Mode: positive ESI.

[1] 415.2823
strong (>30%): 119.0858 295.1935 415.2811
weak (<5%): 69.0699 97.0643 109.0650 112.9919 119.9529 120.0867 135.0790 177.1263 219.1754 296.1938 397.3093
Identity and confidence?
Ion formula C24H40NaO4+; adduct and structure open. Estimated probability 0.96.
Ranked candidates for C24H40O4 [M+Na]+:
0.28 ChenoDeoxyCholic acid, CC(CCC(=O)O)C1CCC2C3C(O)CC4CC(O)CCC4(C)C3CCC12C
0.12 Deoxycholic acid, CC(CCC(=O)O)C1CCC2C3CCC4CC(O)CCC4(C)C3CC(O)C12C
0.60 something else

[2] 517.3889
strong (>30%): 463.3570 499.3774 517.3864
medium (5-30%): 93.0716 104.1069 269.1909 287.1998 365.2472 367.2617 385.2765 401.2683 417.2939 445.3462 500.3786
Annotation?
Ion formula C32H53O5+; adduct and structure open. This ion alone may not settle the call. Estimated probability 0.92.

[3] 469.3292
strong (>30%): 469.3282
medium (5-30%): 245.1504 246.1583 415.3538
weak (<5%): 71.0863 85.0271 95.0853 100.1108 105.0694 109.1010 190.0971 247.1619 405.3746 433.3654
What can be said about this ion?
Ion formula C28H46NaO4+; adduct and structure open. This ion alone may not settle the call. Estimated probability 0.96.

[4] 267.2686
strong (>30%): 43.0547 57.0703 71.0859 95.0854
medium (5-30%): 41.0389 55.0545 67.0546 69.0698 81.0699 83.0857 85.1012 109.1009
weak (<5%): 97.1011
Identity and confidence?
Ion formula C18H35O+; adduct and structure open. Class: Fatty Acyls. Estimated probability 1.00.

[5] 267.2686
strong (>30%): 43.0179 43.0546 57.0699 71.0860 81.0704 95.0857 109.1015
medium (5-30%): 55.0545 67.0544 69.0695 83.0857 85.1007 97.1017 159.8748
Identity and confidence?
Fragment formulas: 95.0857 C7H11+, 57.0699 C4H9+. Ion formula C18H35O+; adduct and structure open. Estimated probability 1.00.

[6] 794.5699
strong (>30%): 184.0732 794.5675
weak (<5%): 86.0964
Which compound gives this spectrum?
Ion formula C45H81NO8P+; adduct and structure open. Estimated probability 1.00.

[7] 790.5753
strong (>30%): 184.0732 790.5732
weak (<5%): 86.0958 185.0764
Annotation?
Lipid PC O-38:7 (C46H80NO7P, [M+H]+); chains and positions are not fixed. Estimated probability 0.90.

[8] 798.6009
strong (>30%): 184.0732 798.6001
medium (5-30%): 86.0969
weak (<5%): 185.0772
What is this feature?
Ion formula C45H85NO8P+; adduct and structure open. Class: Glycerophospholipids. Estimated probability 1.00.

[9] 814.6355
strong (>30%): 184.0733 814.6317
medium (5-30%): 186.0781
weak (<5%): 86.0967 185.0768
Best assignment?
Level 3: PC 38:2 | C46H88NO8P | [M+H]+.

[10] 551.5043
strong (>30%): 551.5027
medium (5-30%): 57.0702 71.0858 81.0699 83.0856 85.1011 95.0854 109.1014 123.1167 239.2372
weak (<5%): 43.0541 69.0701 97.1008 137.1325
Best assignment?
Ion formula C35H67O4+; adduct and structure open. Estimated probability 1.00.

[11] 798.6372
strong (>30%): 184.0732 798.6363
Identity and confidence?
Likely formula C46H88NO7P ([M+H]+, ion C46H89NO7P+). Estimated probability 0.90.

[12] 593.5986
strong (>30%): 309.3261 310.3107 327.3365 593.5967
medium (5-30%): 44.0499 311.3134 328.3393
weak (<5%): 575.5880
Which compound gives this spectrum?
Fragment formulas: 327.3365 C20H43N2O+, 310.3107 C20H40NO+, 309.3261 C20H41N2+. Ion formula C38H77N2O2+; adduct and structure open. Estimated probability 1.00.

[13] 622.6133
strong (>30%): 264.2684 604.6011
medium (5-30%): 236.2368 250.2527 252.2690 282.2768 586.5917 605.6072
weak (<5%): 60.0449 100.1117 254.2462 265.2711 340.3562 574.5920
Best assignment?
Tentative: Cer 18:1;O2/22:0 (C40H79NO3, [M+H]+).

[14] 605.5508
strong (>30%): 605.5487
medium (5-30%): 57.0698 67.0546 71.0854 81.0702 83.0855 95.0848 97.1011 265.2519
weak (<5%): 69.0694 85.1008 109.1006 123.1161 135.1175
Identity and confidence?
Fragment formulas: 265.2519 C18H33O+, 97.1011 C7H13+, 95.0848 C7H11+, 83.0855 C6H11+, 71.0854 C5H11+, 57.0698 C4H9+. Ion formula C39H73O4+; adduct and structure open. Estimated probability 1.00.

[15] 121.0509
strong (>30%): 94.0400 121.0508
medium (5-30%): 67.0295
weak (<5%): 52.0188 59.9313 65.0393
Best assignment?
Ion formula C5H5N4+; adduct and structure open. Estimated probability 1.00.

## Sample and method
Source: Homo sapiens
Mass spectrometer: 6545 Q-TOF LC/MS
Dose: 05 uL injection
Project: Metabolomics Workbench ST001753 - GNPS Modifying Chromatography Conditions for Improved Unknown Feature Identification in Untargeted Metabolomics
Tags: GNPS
MassIVE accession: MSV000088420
